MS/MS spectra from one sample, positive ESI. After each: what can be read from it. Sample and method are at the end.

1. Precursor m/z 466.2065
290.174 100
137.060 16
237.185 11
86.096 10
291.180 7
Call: C23H32NO9+; most likely C23H31NO9 as [M+H]+. No structure assigned. Estimated probability 0.92. Retention 212 s.
Annotated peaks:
- 86.096 = C5H12N+
- 137.060 = C8H9O2+
- 237.185 = C15H25O2+
- 290.174 = C17H24NO3+

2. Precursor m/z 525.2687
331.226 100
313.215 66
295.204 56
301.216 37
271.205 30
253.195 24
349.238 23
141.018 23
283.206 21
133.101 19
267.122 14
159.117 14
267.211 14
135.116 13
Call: C27H41O10+; most likely C27H40O10 as [M+H]+. No structure assigned. Class: Steroids and steroid derivatives. Estimated probability 0.90. Retention 216 s.
Ranked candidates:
- 17% CC12CC(=O)C3C(CCC4CC(OC5OC(C(=O)O)C(O)C(O)C5O)CCC43C)C1CCC2C(=O)CO as [M+H]+
- 11% Cortolone-3-glucuronide, CC12CC(OC3OC(C(=O)O)C(O)C(O)C3O)CCC1CCC1C2C(=O)CC2(C)C1CCC2(O)C(O)CO as [M+H-H2O]+
- 10% CC12CC(=O)C3C(CCC4CC(O)CCC43C)C1CCC2C(=O)COC1OC(C(=O)O)C(O)C(O)C1O as [M+H]+
- 62% none of these
Annotated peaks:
- 133.101 = C10H13+
- 135.116 = C10H15+
- 141.018 = C6H5O4+
- 159.117 = C12H15+
- 253.195 = C19H25+
- 267.122 = C14H19O5+
- 267.211 = C20H27+
- 271.205 = C19H27O+
- 283.206 = C20H27O+
- 295.204 = C21H27O+
- 301.216 = C20H29O2+
- 313.215 = C21H29O2+
- 331.226 = C21H31O3+
- 349.238 = C21H33O4+

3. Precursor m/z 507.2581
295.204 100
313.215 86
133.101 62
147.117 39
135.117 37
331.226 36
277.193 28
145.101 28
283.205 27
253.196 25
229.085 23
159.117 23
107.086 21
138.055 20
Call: The ion is C27H39O9+. Estimated probability 0.92. Retention 217 s.
Ranked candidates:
- 18% Cortolone-3-glucuronide, CC12CC(OC3OC(C(=O)O)C(O)C(O)C3O)CCC1CCC1C2C(=O)CC2(C)C1CCC2(O)C(O)CO as [M+H-2H2O]+
- 11% CC12CCC(OC3OC(C(=O)O)C(O)C(O)C3O)CC1CCC1C2C(O)CC2(C)C1CCC2(O)C(=O)CO as [M+H-2H2O]+
- 6% CC12CC(=O)C3C(CCC4CC(OC5OC(C(=O)O)C(O)C(O)C5O)CCC43C)C1CCC2C(=O)CO as [M+H-H2O]+
- 4% CC12CC(=O)C3C(CCC4CC(O)CCC43C)C1CCC2C(=O)COC1OC(C(=O)O)C(O)C(O)C1O as [M+H-H2O]+
- 61% none of these
Annotated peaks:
- 107.086 = C8H11+
- 133.101 = C10H13+
- 135.117 = C10H15+
- 145.101 = C11H13+
- 147.117 = C11H15+
- 159.117 = C12H15+
- 229.085 = C14H13O3+
- 283.205 = C20H27O+
- 295.204 = C21H27O+
- 313.215 = C21H29O2+
- 331.226 = C21H31O3+

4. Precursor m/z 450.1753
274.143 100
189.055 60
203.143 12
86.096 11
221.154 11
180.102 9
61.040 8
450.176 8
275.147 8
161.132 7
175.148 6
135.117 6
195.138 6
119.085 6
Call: C22H28NO9+; most likely C22H27NO9 as [M+H]+. No structure assigned. Estimated probability 0.97. Retention 218 s.
Ranked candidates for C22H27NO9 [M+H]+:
- 19% O=C(O)C1OC(Oc2cc(C=CC=CC(=O)N3CCCCC3)ccc2O)C(O)C(O)C1O
- 7% O=C(O)C1OC(Oc2ccc(C=CC=CC(=O)N3CCCCC3)cc2O)C(O)C(O)C1O (in silico)
- 74% none of these
Annotated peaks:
- 86.096 = C5H12N+
- 119.085 = C9H11+
- 135.117 = C10H15+
- 161.132 = C12H17+
- 175.148 = C13H19+
- 180.102 = C10H14NO2+
- 189.055 = C11H9O3+
- 195.138 = C12H19O2+
- 203.143 = C14H19O+
- 221.154 = C14H21O2+
- 274.143 = C16H20NO3+
- 450.176 = C22H28NO9+ precursor

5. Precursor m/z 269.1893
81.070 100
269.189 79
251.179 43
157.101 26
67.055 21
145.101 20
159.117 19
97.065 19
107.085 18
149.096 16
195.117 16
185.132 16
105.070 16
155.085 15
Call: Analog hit: Dehydroepiandrosterone | CC12CCC3C(CC=C4CC(O)CCC43C)C1CCC2=O | [M+H-H2O]+ | delta -2.0157 | -H2. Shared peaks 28, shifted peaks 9. That gives C19H25O+. The scaffold is a hypothesis. Retention 218 s.
Annotated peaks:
- 67.055 = C5H7+
- 81.070 = C6H9+
- 97.065 = C6H9O+
- 105.070 = C8H9+
- 107.085 = C8H11+
- 145.101 = C11H13+
- 155.085 = C12H11+
- 157.101 = C12H13+
- 159.117 = C12H15+
- 185.132 = C14H17+ (loss of C5H8O)
- 195.117 = C15H15+ (loss of C4H10O)
- 251.179 = C19H23+ (loss of H2O)
- 269.189 = C19H25O+ precursor

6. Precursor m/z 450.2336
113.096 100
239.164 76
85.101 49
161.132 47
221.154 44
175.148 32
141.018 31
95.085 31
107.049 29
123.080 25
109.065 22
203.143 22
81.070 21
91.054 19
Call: C20H36NO10+; most likely C20H32O10 as [M+NH4]+. No structure assigned. Estimated probability 0.93. Retention 220 s.
Annotated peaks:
- 81.070 = C6H9+
- 85.101 = C6H13+
- 91.054 = C7H7+
- 95.085 = C7H11+
- 107.049 = C7H7O+
- 109.065 = C7H9O+
- 113.096 = C7H13O+
- 123.080 = C8H11O+
- 141.018 = C6H5O4+
- 161.132 = C12H17+
- 175.148 = C13H19+
- 203.143 = C14H19O+
- 221.154 = C14H21O2+
- 239.164 = C14H23O3+

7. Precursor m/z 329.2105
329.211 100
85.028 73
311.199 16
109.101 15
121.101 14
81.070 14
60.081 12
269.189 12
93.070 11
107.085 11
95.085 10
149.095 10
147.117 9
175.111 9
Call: The ion is C21H29O3+. Estimated probability 1.00. Retention 230 s.
Annotated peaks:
- 81.070 = C6H9+
- 85.028 = C4H5O2+
- 93.070 = C7H9+
- 95.085 = C7H11+
- 107.085 = C8H11+
- 109.101 = C8H13+
- 121.101 = C9H13+
- 147.117 = C11H15+
- 149.095 = C10H13O+
- 175.111 = C12H15O+
- 269.189 = C19H25O+ (loss of C2H4O2)
- 329.211 = C21H29O3+ precursor

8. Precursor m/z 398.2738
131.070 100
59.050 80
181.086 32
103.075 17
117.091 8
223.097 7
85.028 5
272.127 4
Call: C18H40NO8+; most likely C18H36O8 as [M+NH4]+. No structure assigned. Class: Organooxygen compounds. Estimated probability 0.95. Retention 231 s.
Ranked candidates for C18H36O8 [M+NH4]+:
- 20% CC(O)COC(C)COC(C)COC(C)COC(C)COC(C)C(=O)O (in silico)
- 3% CC(O)COC(C)COC(C)COC(C)C(=O)OC(C)COC(C)CO
- 77% none of these
Annotated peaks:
- 59.050 = C3H7O+
- 85.028 = C4H5O2+
- 103.075 = C5H11O2+
- 117.091 = C6H13O2+
- 131.070 = C6H11O3+
- 181.086 = C10H13O3+

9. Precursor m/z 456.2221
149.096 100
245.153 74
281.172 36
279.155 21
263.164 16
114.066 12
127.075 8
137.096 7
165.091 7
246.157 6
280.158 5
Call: C22H34NO9+; most likely C22H30O9 as [M+NH4]+. No structure assigned. Class: Organooxygen compounds. Estimated probability 0.96. Retention 233 s.
Annotated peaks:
- 127.075 = C7H11O2+
- 137.096 = C9H13O+
- 149.096 = C10H13O+
- 165.091 = C10H13O2+
- 245.153 = C16H21O2+
- 263.164 = C16H23O3+

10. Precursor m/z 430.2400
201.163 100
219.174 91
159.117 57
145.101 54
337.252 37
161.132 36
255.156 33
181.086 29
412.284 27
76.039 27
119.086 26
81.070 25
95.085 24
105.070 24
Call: The ion is C19H37NNaO8+. This ion alone may not settle the call. Estimated probability 0.94. Retention 239 s.
Annotated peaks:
- 76.039 = C2H6NO2+
- 81.070 = C6H9+
- 95.085 = C7H11+
- 105.070 = C8H9+
- 119.086 = C9H11+
- 145.101 = C11H13+
- 159.117 = C12H15+
- 161.132 = C12H17+
- 181.086 = C10H13O3+
- 201.163 = C15H21+
- 219.174 = C15H23O+
- 255.156 = C12H24NaO4+

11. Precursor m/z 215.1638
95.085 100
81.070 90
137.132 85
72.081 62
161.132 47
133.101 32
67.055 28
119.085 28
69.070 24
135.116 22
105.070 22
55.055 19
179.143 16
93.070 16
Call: C12H23O3+; most likely C12H22O3 as [M+H]+. No structure assigned. Estimated probability 0.91. Retention 239 s.
Annotated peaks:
- 55.055 = C4H7+
- 67.055 = C5H7+
- 69.070 = C5H9+
- 81.070 = C6H9+
- 93.070 = C7H9+
- 95.085 = C7H11+
- 105.070 = C8H9+
- 119.085 = C9H11+ (loss of C3H12O3)
- 133.101 = C10H13+ (loss of C2H10O3)
- 135.116 = C10H15+ (loss of C2H8O3)
- 137.132 = C10H17+ (loss of C2H6O3)
- 161.132 = C12H17+ (loss of 3 H2O)
- 179.143 = C12H19O+ (loss of 2 H2O)

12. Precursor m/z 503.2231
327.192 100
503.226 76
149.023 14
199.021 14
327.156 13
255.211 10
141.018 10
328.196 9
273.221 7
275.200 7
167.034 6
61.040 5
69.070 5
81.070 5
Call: C25H36NaO9+; most likely C25H36O9 as [M+Na]+. No structure assigned. Estimated probability 0.93. Retention 241 s.
Annotated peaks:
- 69.070 = C5H9+
- 81.070 = C6H9+
- 141.018 = C6H5O4+
- 149.023 = C8H5O3+
- 167.034 = C8H7O4+
- 199.021 = C6H8NaO6+
- 255.211 = C19H27+
- 273.221 = C19H29O+
- 275.200 = C18H27O2+
- 327.156 = C18H24NaO4+
- 327.192 = C19H28NaO3+
- 503.226 = C25H36NaO9+ precursor

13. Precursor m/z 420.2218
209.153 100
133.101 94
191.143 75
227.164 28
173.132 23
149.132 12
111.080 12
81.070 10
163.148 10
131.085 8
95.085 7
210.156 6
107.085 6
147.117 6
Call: C19H34NO9+; most likely C19H30O9 as [M+NH4]+. No structure assigned. Estimated probability 0.97. Retention 241 s.
Annotated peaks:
- 81.070 = C6H9+
- 95.085 = C7H11+
- 107.085 = C8H11+
- 111.080 = C7H11O+
- 131.085 = C10H11+
- 133.101 = C10H13+
- 147.117 = C11H15+
- 149.132 = C11H17+
- 163.148 = C12H19+
- 173.132 = C13H17+
- 191.143 = C13H19O+
- 209.153 = C13H21O2+
- 227.164 = C13H23O3+

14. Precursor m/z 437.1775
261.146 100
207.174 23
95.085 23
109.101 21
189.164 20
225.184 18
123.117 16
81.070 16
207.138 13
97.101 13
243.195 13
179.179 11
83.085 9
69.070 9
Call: C20H30NaO9+; most likely C20H30O9 as [M+Na]+. No structure assigned. Estimated probability 0.97. Retention 242 s.
Annotated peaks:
- 69.070 = C5H9+
- 81.070 = C6H9+
- 83.085 = C6H11+
- 95.085 = C7H11+
- 97.101 = C7H13+
- 109.101 = C8H13+
- 123.117 = C9H15+
- 179.179 = C13H23+
- 189.164 = C14H21+
- 207.138 = C13H19O2+
- 207.174 = C14H23O+
- 225.184 = C14H25O2+
- 243.195 = C14H27O3+
- 261.146 = C14H22NaO3+

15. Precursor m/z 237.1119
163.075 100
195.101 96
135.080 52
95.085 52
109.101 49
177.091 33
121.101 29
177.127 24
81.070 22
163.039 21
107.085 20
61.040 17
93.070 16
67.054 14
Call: The ion is C13H17O4+. Estimated probability 0.99. Retention 244 s.
Annotated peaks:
- 67.054 = C5H7+
- 81.070 = C6H9+
- 93.070 = C7H9+
- 95.085 = C7H11+
- 107.085 = C8H11+
- 109.101 = C8H13+
- 121.101 = C9H13+
- 135.080 = C9H11O+
- 163.039 = C9H7O3+ (loss of C4H10O)
- 163.075 = C10H11O2+ (loss of C3H6O2)
- 177.091 = C11H13O2+ (loss of C2H4O2)
- 195.101 = C11H15O3+ (loss of C2H2O)

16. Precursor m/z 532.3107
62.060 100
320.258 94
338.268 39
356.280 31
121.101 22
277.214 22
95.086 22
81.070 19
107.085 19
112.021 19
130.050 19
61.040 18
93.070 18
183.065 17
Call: The ion is C26H46NO10+. Estimated probability 0.94. Retention 249 s.
Annotated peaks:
- 62.060 = C2H8NO+
- 81.070 = C6H9+
- 93.070 = C7H9+
- 95.086 = C7H11+
- 107.085 = C8H11+
- 121.101 = C9H13+
- 130.050 = C5H8NO3+
- 183.065 = C9H11O4+
- 320.258 = C20H34NO2+
- 338.268 = C20H36NO3+
- 356.280 = C20H38NO4+

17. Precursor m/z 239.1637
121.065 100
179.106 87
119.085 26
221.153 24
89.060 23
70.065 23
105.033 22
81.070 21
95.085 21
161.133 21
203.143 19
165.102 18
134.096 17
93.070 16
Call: Formula only (level 4): ion C14H23O3+; adduct uncertain. Retention 249 s.
Annotated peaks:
- 81.070 = C6H9+
- 93.070 = C7H9+
- 95.085 = C7H11+
- 105.033 = C7H5O+
- 119.085 = C9H11+
- 121.065 = C8H9O+
- 161.133 = C12H17+ (loss of C2H6O3)
- 179.106 = C11H15O2+ (loss of C3H8O)
- 203.143 = C14H19O+ (loss of 2 H2O)
- 221.153 = C14H21O2+ (loss of H2O)

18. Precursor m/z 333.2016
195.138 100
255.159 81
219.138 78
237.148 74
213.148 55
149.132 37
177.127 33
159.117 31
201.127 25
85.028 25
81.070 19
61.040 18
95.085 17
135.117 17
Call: Formula only (level 4): C15H28N2O6, [M+H]+. Retention 251 s.
Annotated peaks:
- 81.070 = C6H9+
- 85.028 = C4H5O2+
- 95.085 = C7H11+
- 135.117 = C10H15+
- 149.132 = C11H17+
- 159.117 = C12H15+
- 177.127 = C12H17O+
- 195.138 = C12H19O2+
- 201.127 = C14H17O+
- 213.148 = C12H21O3+
- 219.138 = C14H19O2+
- 237.148 = C14H21O3+ (loss of CH8N2O3)
- 255.159 = C14H23O4+ (loss of CH6N2O2)

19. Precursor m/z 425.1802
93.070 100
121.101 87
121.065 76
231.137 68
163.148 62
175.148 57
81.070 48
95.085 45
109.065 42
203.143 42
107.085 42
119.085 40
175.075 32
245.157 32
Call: Ion formula probably C21H29O9+. Estimated probability 0.89. Retention 257 s.
Annotated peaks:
- 81.070 = C6H9+
- 93.070 = C7H9+
- 95.085 = C7H11+
- 107.085 = C8H11+
- 109.065 = C7H9O+
- 119.085 = C9H11+
- 121.065 = C8H9O+
- 121.101 = C9H13+
- 163.148 = C12H19+
- 175.075 = C11H11O2+
- 175.148 = C13H19+
- 203.143 = C14H19O+
- 231.137 = C15H19O2+

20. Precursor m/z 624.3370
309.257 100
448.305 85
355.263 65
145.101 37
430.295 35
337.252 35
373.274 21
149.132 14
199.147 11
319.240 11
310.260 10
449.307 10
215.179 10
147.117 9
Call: C32H50NO11+; most likely C32H49NO11 as [M+H]+. No structure assigned. Class: Steroids and steroid derivatives. Estimated probability 0.94. Retention 257 s.
Annotated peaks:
- 145.101 = C11H13+
- 147.117 = C11H15+
- 149.132 = C11H17+
- 199.147 = C15H19+
- 215.179 = C16H23+
- 309.257 = C23H33+
- 337.252 = C24H33O+
- 355.263 = C24H35O2+
- 373.274 = C24H37O3+
- 430.295 = C26H40NO4+
- 448.305 = C26H42NO5+

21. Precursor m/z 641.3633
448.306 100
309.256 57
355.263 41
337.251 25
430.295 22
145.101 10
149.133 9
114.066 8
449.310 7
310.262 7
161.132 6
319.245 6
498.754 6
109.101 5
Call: C32H53N2O11+; most likely C32H49NO11 as [M+NH4]+. No structure assigned. Class: Steroids and steroid derivatives. Estimated probability 0.94. Retention 258 s.
Ranked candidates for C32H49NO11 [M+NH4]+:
- 8% CC(CCC(=O)NCC(=O)O)C1CCC2C3CCC4CC(OC(=O)C(O)C(O)C(O)C(O)C=O)CCC4(C)C3CC(=O)C12C (in silico)
- 6% CC(CCC(=O)NCC(=O)O)C1CCC2C3CCC4CC(OC5OC(C(=O)O)C(O)C(O)C5O)CCC4(C)C3CC(=O)C12C (in silico)
- 86% none of these
Annotated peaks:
- 109.101 = C8H13+
- 145.101 = C11H13+
- 149.133 = C11H17+
- 161.132 = C12H17+
- 337.251 = C24H33O+
- 355.263 = C24H35O2+
- 430.295 = C26H40NO4+
- 448.306 = C26H42NO5+

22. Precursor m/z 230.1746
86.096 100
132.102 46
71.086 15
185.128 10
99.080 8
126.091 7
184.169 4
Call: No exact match. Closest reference: Leu-C7:0, CCCCCCC(=O)NC(CC(C)C)C(=O)O ([M+H]+ 244.1907), shifted by -14.0157 (-CH2). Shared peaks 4, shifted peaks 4. Likely C12H23NO3, observed as [M+H]+. Likely change: one CH2 fewer (demethylated form or lower homolog). The scaffold is a hypothesis. Retention 260 s.
Annotated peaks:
- 71.086 = C5H11+
- 86.096 = C5H12N+
- 99.080 = C6H11O+
- 132.102 = C6H14NO2+ (loss of C6H10O)
- 184.169 = C11H22NO+ (loss of CH2O2)

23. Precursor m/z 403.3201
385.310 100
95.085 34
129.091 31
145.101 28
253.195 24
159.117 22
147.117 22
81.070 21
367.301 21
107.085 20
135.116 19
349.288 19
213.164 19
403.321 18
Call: The ion is C26H43O3+. Class: Steroids and steroid derivatives. Estimated probability 1.00. Retention 268 s.
Annotated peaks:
- 81.070 = C6H9+
- 95.085 = C7H11+
- 107.085 = C8H11+
- 129.091 = C7H13O2+
- 135.116 = C10H15+
- 145.101 = C11H13+
- 147.117 = C11H15+
- 159.117 = C12H15+
- 213.164 = C16H21+
- 349.288 = C26H37+ (loss of 3 H2O)
- 367.301 = C26H39O+ (loss of 2 H2O)
- 385.310 = C26H41O2+ (loss of H2O)
- 403.321 = C26H43O3+ precursor

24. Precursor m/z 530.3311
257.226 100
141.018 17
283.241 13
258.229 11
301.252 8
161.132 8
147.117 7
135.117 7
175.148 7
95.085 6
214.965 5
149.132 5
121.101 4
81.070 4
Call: C27H48NO9+; most likely C27H44O9 as [M+NH4]+. No structure assigned. Class: Steroids and steroid derivatives. Estimated probability 0.93. Retention 269 s.
Ranked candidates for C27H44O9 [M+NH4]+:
- 36% Pregnanetriol 3a-O-b-glucuronide, CC(O)C1(O)CCC2C3CCC4CC(OC5OC(C(=O)O)C(O)C(O)C5O)CCC4(C)C3CCC21C
- 7% CC(O)C1CCC2C3CC(OC4OC(C(=O)O)C(O)C(O)C4O)C4CC(O)CCC4(C)C3CCC12C
- 6% CC(O)C1CCC2C3CC(O)C4CC(OC5OC(C(=O)O)C(O)C(O)C5O)CCC4(C)C3CCC12C
- 4% CC12CCC(O)CC1CCC1C2CCC2(C)C(C(CO)OC3OC(C(=O)O)C(O)C(O)C3O)CCC12
- 47% none of these
Annotated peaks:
- 81.070 = C6H9+
- 95.085 = C7H11+
- 121.101 = C9H13+
- 135.117 = C10H15+
- 141.018 = C6H5O4+
- 147.117 = C11H15+
- 149.132 = C11H17+
- 161.132 = C12H17+
- 175.148 = C13H19+
- 257.226 = C19H29+
- 283.241 = C21H31+
- 301.252 = C21H33O+

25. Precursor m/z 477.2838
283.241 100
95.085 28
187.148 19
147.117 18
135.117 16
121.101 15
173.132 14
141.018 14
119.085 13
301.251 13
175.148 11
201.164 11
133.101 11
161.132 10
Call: Ion formula probably C27H41O7+. Estimated probability 0.72. Retention 270 s.
Annotated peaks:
- 95.085 = C7H11+
- 119.085 = C9H11+
- 121.101 = C9H13+
- 133.101 = C10H13+
- 135.117 = C10H15+
- 141.018 = C6H5O4+
- 147.117 = C11H15+
- 161.132 = C12H17+
- 173.132 = C13H17+
- 175.148 = C13H19+
- 187.148 = C14H19+
- 201.164 = C15H21+
- 283.241 = C21H31+
- 301.251 = C21H33O+

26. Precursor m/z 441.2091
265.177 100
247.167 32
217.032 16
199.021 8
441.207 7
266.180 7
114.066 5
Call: C20H34NaO9+; most likely C20H34O9 as [M+Na]+. No structure assigned. Estimated probability 0.97. Retention 271 s.
Annotated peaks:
- 199.021 = C6H8NaO6+
- 217.032 = C6H10NaO7+
- 247.167 = C14H24NaO2+
- 265.177 = C14H26NaO3+
- 441.207 = C20H34NaO9+ precursor

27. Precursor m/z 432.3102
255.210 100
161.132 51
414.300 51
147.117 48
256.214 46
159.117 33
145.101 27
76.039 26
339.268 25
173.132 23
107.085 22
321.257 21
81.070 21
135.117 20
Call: The ion is C26H42NO4+. Class: Steroids and steroid derivatives. Estimated probability 1.00. Retention 271 s.
Annotated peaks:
- 76.039 = C2H6NO2+
- 81.070 = C6H9+
- 107.085 = C8H11+
- 135.117 = C10H15+
- 145.101 = C11H13+
- 147.117 = C11H15+
- 159.117 = C12H15+
- 161.132 = C12H17+
- 173.132 = C13H17+
- 255.210 = C19H27+
- 321.257 = C24H33+
- 339.268 = C24H35O+ (loss of C2H7NO3)
- 414.300 = C26H40NO3+ (loss of H2O)

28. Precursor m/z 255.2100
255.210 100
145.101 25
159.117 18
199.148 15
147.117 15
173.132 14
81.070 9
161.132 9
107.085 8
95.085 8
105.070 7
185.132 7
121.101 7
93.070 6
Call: The ion is C19H27+. Class: Steroids and steroid derivatives. Estimated probability 1.00. Possibly an in-source product of scan 27. Retention 272 s.
Annotated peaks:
- 81.070 = C6H9+
- 93.070 = C7H9+
- 95.085 = C7H11+
- 105.070 = C8H9+
- 107.085 = C8H11+
- 121.101 = C9H13+
- 145.101 = C11H13+
- 147.117 = C11H15+
- 159.117 = C12H15+ (loss of C7H12)
- 161.132 = C12H17+ (loss of C7H10)
- 173.132 = C13H17+ (loss of C6H10)
- 185.132 = C14H17+ (loss of C5H10)
- 199.148 = C15H19+ (loss of C4H8)
- 255.210 = C19H27+ precursor

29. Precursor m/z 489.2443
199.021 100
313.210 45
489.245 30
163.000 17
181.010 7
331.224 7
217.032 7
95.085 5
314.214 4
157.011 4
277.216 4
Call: Androsterone glucuronide, CC12CCC3C(CCC4CC(OC5OC(C(=O)O)C(O)C(O)C5O)CCC43C)C1CCC2=O or a close isomer (C25H38O8, [M+Na]+). Class: Steroids and steroid derivatives. Estimated probability 0.98. Retention 273 s.
Ranked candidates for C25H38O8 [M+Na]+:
- 49% Androsterone glucuronide, CC12CCC3C(CCC4CC(OC5OC(C(=O)O)C(O)C(O)C5O)CCC43C)C1CCC2=O
- 5% 5alpha-dihydrotestosterone 17-O-(beta-glucuronate), CC12CCC(=O)CC1CCC1C2CCC2(C)C(OC3OC(C(=O)O)C(O)C(O)C3O)CCC12
- 46% none of these
Annotated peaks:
- 95.085 = C7H11+
- 157.011 = C4H6NaO5+
- 163.000 = C6H4NaO4+
- 181.010 = C6H6NaO5+
- 199.021 = C6H8NaO6+
- 217.032 = C6H10NaO7+
- 277.216 = C18H29O2+
- 331.224 = C19H32NaO3+
- 489.245 = C25H38NaO8+ precursor

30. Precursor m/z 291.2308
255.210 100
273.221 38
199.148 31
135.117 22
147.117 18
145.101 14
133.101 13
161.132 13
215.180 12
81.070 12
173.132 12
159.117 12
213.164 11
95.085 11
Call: The ion is C19H31O2+. Class: Steroids and steroid derivatives. Estimated probability 1.00. Retention 275 s.
Annotated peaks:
- 81.070 = C6H9+
- 95.085 = C7H11+
- 133.101 = C10H13+
- 135.117 = C10H15+
- 145.101 = C11H13+
- 147.117 = C11H15+
- 159.117 = C12H15+
- 161.132 = C12H17+
- 173.132 = C13H17+
- 213.164 = C16H21+ (loss of C3H10O2)
- 215.180 = C16H23+ (loss of C3H8O2)
- 255.210 = C19H27+ (loss of 2 H2O)
- 273.221 = C19H29O+ (loss of H2O)

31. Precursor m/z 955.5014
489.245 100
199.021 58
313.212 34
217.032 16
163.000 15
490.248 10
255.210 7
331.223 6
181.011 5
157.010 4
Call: The ion is C50H76NaO16+. Class: Steroids and steroid derivatives. Estimated probability 0.98. Retention 276 s.
Annotated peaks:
- 157.010 = C4H6NaO5+
- 163.000 = C6H4NaO4+
- 181.011 = C6H6NaO5+
- 199.021 = C6H8NaO6+
- 217.032 = C6H10NaO7+
- 255.210 = C19H27+
- 313.212 = C19H30NaO2+
- 331.223 = C19H32NaO3+
- 489.245 = C25H38NaO8+

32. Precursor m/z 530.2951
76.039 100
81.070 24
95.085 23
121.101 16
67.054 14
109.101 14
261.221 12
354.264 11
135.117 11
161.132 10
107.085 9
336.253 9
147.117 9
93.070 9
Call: The ion is C26H44NO10+. Estimated probability 0.97. Retention 283 s.
Annotated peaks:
- 67.054 = C5H7+
- 76.039 = C2H6NO2+
- 81.070 = C6H9+
- 93.070 = C7H9+
- 95.085 = C7H11+
- 107.085 = C8H11+
- 109.101 = C8H13+
- 121.101 = C9H13+
- 135.117 = C10H15+
- 147.117 = C11H15+
- 161.132 = C12H17+
- 261.221 = C18H29O+
- 336.253 = C20H34NO3+
- 354.264 = C20H36NO4+

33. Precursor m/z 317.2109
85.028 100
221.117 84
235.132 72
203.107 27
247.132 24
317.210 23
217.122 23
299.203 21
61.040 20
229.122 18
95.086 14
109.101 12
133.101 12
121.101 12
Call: The ion is C20H29O3+. Estimated probability 1.00. Retention 284 s.
Annotated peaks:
- 85.028 = C4H5O2+
- 95.086 = C7H11+
- 109.101 = C8H13+
- 121.101 = C9H13+
- 133.101 = C10H13+
- 203.107 = C13H15O2+
- 217.122 = C14H17O2+
- 221.117 = C13H17O3+ (loss of C7H12)
- 229.122 = C15H17O2+ (loss of C5H12O)
- 235.132 = C14H19O3+ (loss of C6H10)
- 247.132 = C15H19O3+ (loss of C5H10)
- 317.210 = C20H29O3+ precursor

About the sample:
Organism: Homo sapiens
Mass spectrometer: Q Exactive
Preparation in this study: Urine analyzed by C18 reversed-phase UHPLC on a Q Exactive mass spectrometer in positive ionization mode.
Sample metadata: clinical group: type 1 diabetes; material: urine; method: C18 RP-UHPLC positive mode, Q Exactive
Dataset: SEED Grants - - Urine
